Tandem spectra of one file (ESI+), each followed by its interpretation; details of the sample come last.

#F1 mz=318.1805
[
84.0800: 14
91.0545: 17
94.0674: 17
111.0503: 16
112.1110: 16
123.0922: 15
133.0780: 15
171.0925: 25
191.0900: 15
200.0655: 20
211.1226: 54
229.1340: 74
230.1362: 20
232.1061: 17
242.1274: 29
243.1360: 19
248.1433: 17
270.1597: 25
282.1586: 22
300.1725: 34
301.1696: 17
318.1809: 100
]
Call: Ion C17H24N3O3+; neutral C17H23N3O3, RDBE 8; structure open. Retention time: 3.0 min.
Fragment ions: 318.1809 = C17H24N3O3+ (precursor); 300.1725 = C17H22N3O2+ (H2O lost); 282.1586 = C17H20N3O+ (2 H2O lost); 270.1597 = C16H20N3O+ (CH4O2 lost); 242.1274 = C14H16N3O+ (C3H8O2 lost); 232.1061 = C12H14N3O2+ (C5H10O lost); 229.1340 = C14H17N2O+ (C3H7NO2 lost); 211.1226 = C14H15N2+; 171.0925 = C11H11N2+; 123.0922 = C7H11N2+; 112.1110 = C7H14N+; 91.0545 = C7H7+; 84.0800 = C5H10N+

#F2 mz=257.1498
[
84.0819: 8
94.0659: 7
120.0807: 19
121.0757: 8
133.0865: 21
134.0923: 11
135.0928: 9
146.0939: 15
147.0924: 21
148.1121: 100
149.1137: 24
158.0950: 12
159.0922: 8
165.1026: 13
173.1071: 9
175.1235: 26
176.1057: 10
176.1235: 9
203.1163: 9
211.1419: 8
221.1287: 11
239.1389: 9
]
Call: C12H21N2O4+; most likely C12H20N2O4 as [M+H]+. No structure assigned. Estimated probability 0.84. Retention time: 1.5 min.
Fragment ions: 239.1389 = C12H19N2O3+ (H2O lost); 221.1287 = C12H17N2O2+ (2 H2O lost); 203.1163 = C12H15N2O+ (3 H2O lost); 176.1057 = C11H14NO+ (CH7NO3 lost); 175.1235 = C11H15N2+ (CH6O4 lost); 173.1071 = C11H13N2+ (CH8O4 lost); 165.1026 = C9H13N2O+ (C3H8O3 lost); 159.0922 = C10H11N2+ (C2H10O4 lost); 148.1121 = C10H14N+; 147.0924 = C9H11N2+; 135.0928 = C8H11N2+; 133.0865 = C6H13O3+; 121.0757 = C7H9N2+; 120.0807 = C8H10N+; 94.0659 = C6H8N+; 84.0819 = C5H10N+

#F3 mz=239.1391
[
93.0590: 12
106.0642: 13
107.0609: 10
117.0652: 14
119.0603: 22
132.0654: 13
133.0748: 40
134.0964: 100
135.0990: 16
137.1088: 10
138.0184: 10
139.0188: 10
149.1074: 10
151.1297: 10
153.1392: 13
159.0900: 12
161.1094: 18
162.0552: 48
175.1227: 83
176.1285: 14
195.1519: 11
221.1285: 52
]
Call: C12H19N2O3+; most likely C12H18N2O3 as [M+H]+. No structure assigned. Estimated probability 0.80. Retention time: 4.0 min.
Fragment ions: 221.1285 = C12H17N2O2+ (H2O lost); 175.1227 = C11H15N2+ (CH2O2 + H2O lost); 162.0552 = C9H8NO2+ (C3H11NO lost); 153.1392 = C9H17N2+ (C3H2O3 lost); 149.1074 = C9H13N2+ (C3H6O3 lost); 138.0184 = C6H4NO3+; 134.0964 = C9H12N+; 133.0748 = C8H9N2+; 132.0654 = C5H10NO3+; 119.0603 = C7H7N2+; 117.0652 = C4H9N2O2+; 107.0609 = C6H7N2+; 106.0642 = C7H8N+

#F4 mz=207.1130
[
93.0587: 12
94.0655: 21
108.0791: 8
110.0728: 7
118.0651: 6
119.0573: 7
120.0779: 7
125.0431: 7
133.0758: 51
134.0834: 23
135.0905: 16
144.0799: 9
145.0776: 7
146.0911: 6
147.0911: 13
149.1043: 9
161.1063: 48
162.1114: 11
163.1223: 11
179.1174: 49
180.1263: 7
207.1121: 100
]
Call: C11H15N2O2+; most likely C11H14N2O2 as [M+H]+. No structure assigned. Estimated probability 0.98. Retention time: 1.5 min.
Fragment ions: 207.1121 = C11H15N2O2+ (precursor); 179.1174 = C10H15N2O+ (CO lost); 163.1223 = C10H15N2+ (CO2 lost); 161.1063 = C10H13N2+ (CH2O2 lost); 147.0911 = C9H11N2+ (C2H4O2 lost); 144.0799 = C10H10N+ (CH5NO2 lost); 135.0905 = C8H11N2+ (C3H4O2 lost); 134.0834 = C8H10N2+•; 133.0758 = C8H9N2+ (C3H6O2 lost); 118.0651 = C8H8N+ (C3H7NO2 lost); 94.0655 = C6H8N+

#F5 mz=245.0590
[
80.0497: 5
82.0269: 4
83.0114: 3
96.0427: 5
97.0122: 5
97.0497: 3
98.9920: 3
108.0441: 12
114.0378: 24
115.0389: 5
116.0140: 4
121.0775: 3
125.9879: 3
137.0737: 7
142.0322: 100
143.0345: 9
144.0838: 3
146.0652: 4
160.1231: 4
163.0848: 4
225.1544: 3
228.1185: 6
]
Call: C9H13N2O4S+; most likely C9H12N2O4S as [M+H]+. No structure assigned. Class: Carboxylic acids and derivatives. Estimated probability 0.92. Retention time: 1.8 min.
Fragment ions: 142.0322 = C6H8NOS+; 114.0378 = C5H8NS+; 108.0441 = C6H6NO+; 80.0497 = C5H6N+
Ranked candidates for C9H12N2O4S [M+H]+: O=C(O)CNC(=O)C1CSC2CCC(=O)N21 (in silico): 0.13; O=C(O)CNC(=O)C12CCC(=O)N1CCS2 (in silico): 0.03; none of these: 0.84

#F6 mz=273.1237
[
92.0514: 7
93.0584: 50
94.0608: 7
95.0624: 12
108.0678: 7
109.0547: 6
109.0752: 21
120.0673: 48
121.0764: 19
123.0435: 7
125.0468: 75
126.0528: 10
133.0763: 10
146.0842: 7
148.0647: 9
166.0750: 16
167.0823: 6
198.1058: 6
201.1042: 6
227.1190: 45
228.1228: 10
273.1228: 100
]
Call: C15H17N2O3+; most likely C15H16N2O3 as [M+H]+. No structure assigned. Estimated probability 0.91. Retention time: 3.7 min.
Fragment ions: 273.1228 = C15H17N2O3+ (precursor); 227.1190 = C14H15N2O+ (CH2O2 lost); 167.0823 = C8H11N2O2+; 133.0763 = C8H9N2+; 125.0468 = C6H7NO2+•; 123.0435 = C7H7O2+; 121.0764 = C7H9N2+; 120.0673 = C7H8N2+•; 109.0752 = C6H9N2+; 93.0584 = C6H7N+•

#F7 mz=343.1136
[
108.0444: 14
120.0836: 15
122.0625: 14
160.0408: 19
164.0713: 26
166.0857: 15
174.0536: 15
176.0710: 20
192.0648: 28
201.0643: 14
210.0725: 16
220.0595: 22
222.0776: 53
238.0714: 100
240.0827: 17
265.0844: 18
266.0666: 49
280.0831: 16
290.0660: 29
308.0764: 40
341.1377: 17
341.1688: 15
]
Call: Composition C14H19N2O8+; not identified further. Estimated probability 0.97. Retention time: 0.8 min.
Fragment ions: 308.0764 = C14H14NO7+ (H2O + NH3 lost); 290.0660 = C14H12NO6+ (2 H2O + NH3 lost); 280.0831 = C13H14NO6+ (CH5NO2 lost); 266.0666 = C12H12NO6+ (C2H7NO2 lost); 238.0714 = C11H12NO5+; 222.0776 = C11H12NO4+; 220.0595 = C11H10NO4+; 201.0643 = C11H9N2O2+; 192.0648 = C10H10NO3+; 176.0710 = C10H10NO2+; 174.0536 = C10H8NO2+; 166.0857 = C9H12NO2+; 164.0713 = C9H10NO2+; 108.0444 = C6H6NO+

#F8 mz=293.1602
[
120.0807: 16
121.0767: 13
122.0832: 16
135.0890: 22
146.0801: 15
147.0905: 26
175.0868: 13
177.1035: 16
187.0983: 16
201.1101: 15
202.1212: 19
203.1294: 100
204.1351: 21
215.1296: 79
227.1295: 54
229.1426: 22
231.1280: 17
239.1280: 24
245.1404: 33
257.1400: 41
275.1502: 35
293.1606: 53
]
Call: C14H21N4O3+; most likely C14H20N4O3 as [M+H]+. No structure assigned. Estimated probability 0.93. Retention time: 1.0 min.
Fragment ions: 293.1606 = C14H21N4O3+ (precursor); 275.1502 = C14H19N4O2+ (H2O lost); 257.1400 = C14H17N4O+ (2 H2O lost); 245.1404 = C13H17N4O+ (CH4O2 lost); 239.1280 = C14H15N4+ (3 H2O lost); 227.1295 = C13H15N4+ (CH6O3 lost); 215.1296 = C12H15N4+ (C2H6O3 lost); 203.1294 = C11H15N4+ (C3H6O3 lost); 187.0983 = C10H11N4+; 177.1035 = C10H13N2O+; 175.0868 = C10H11N2O+; 147.0905 = C9H11N2+; 146.0801 = C6H12NO3+; 122.0832 = C7H10N2+•; 121.0767 = C7H9N2+; 120.0807 = C8H10N+

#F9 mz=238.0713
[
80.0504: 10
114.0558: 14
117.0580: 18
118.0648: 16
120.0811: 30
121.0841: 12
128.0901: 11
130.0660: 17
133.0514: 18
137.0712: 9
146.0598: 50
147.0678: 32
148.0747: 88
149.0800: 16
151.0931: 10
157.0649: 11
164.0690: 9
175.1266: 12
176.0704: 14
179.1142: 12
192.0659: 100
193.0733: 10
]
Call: C11H12NO5+; most likely C11H11NO5 as [M+H]+. No structure assigned. Estimated probability 0.92. Retention time: 1.9 min.
Fragment ions: 193.0733 = C10H11NO3+•; 192.0659 = C10H10NO3+ (CH2O2 lost); 176.0704 = C10H10NO2+ (CH2O3 lost); 148.0747 = C9H10NO+ (C2H2O4 lost); 147.0678 = C9H9NO+•; 146.0598 = C9H8NO+ (C2H4O4 lost); 133.0514 = C8H7NO+•; 130.0660 = C9H8N+; 120.0811 = C8H10N+; 118.0648 = C8H8N+; 117.0580 = C8H7N+•; 114.0558 = C5H8NO2+; 80.0504 = C5H6N+
Ranked candidates for C11H11NO5 [M+H]+: O=C(O)CC1=C(c2ccoc2)CNC1C(=O)O: 0.16; none of these: 0.84

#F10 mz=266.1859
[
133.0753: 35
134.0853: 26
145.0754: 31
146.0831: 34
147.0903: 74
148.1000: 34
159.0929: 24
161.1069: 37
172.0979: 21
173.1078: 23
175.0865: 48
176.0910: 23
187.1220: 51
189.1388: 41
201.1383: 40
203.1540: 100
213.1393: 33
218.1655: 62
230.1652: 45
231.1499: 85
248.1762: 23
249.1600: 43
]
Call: Tentative composition C14H24N3O2+. Estimated probability 0.56. Retention time: 3.6 min.
Fragment ions: 249.1600 = C14H21N2O2+ (NH3 lost); 248.1762 = C14H22N3O+ (H2O lost); 231.1499 = C14H19N2O+ (H2O + NH3 lost); 230.1652 = C14H20N3+ (2 H2O lost); 218.1655 = C13H20N3+ (CH4O2 lost); 213.1393 = C14H17N2+ (2 H2O + NH3 lost); 203.1540 = C13H19N2+ (CH5NO2 lost); 201.1383 = C13H17N2+ (CH7NO2 lost); 189.1388 = C12H17N2+ (C2H7NO2 lost); 187.1220 = C12H15N2+ (C2H9NO2 lost); 173.1078 = C11H13N2+ (C3H11NO2 lost); 161.1069 = C10H13N2+; 148.1000 = C9H12N2+•; 147.0903 = C9H11N2+; 146.0831 = C9H10N2+•; 145.0754 = C9H9N2+; 133.0753 = C8H9N2+

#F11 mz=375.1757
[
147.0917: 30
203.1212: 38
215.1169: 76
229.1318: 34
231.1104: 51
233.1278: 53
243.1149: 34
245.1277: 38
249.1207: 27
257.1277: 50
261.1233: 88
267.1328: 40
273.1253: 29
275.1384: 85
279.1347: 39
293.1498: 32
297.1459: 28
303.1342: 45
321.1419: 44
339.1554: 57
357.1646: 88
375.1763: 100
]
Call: C16H27N2O8+; most likely C16H26N2O8 as [M+H]+. No structure assigned. Estimated probability 0.97. Retention time: 1.4 min.
Fragment ions: 375.1763 = C16H27N2O8+ (precursor); 357.1646 = C16H25N2O7+ (H2O lost); 339.1554 = C16H23N2O6+ (2 H2O lost); 303.1342 = C16H19N2O4+ (H8O4 lost); 297.1459 = C14H21N2O5+ (C2H6O3 lost); 293.1498 = C15H21N2O4+ (CH6O4 lost); 279.1347 = C14H19N2O4+ (C2H8O4 lost); 275.1384 = C15H19N2O3+; 273.1253 = C15H17N2O3+; 267.1328 = C13H19N2O4+; 261.1233 = C14H17N2O3+; 257.1277 = C15H17N2O2+; 245.1277 = C14H17N2O2+; 233.1278 = C13H17N2O2+; 229.1318 = C14H17N2O+; 215.1169 = C13H15N2O+; 147.0917 = C9H11N2+

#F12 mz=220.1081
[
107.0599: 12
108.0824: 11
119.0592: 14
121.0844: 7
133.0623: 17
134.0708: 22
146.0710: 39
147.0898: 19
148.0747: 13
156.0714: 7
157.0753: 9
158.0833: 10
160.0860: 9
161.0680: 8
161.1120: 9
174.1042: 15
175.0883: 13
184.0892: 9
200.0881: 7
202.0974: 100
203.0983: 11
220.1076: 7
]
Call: C11H14N3O2+; most likely C11H13N3O2 as [M+H]+. No structure assigned. Estimated probability 0.94. Retention time: 3.5 min.
Fragment ions: 220.1076 = C11H14N3O2+ (precursor); 202.0974 = C11H12N3O+ (H2O lost); 160.0860 = C9H10N3+ (C2H4O2 lost); 158.0833 = C10H10N2+•; 157.0753 = C10H9N2+ (CH5NO2 lost); 148.0747 = C9H10NO+ (C2H4N2O lost); 146.0710 = C8H8N3+ (C3H6O2 lost); 134.0708 = C7H8N3+ (C4H6O2 lost); 133.0623 = C7H7N3+•; 119.0592 = C7H7N2+; 107.0599 = C6H7N2+

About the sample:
Organism or sample type: Solanum tuberosum
Mass spectrometer: maXis Impact
Run details: strain: Atlantic; method: C18 reversed-phase, positive polarity, maXis Impact; material: potato tuber; treatment: Chips; flesh color: White
Title: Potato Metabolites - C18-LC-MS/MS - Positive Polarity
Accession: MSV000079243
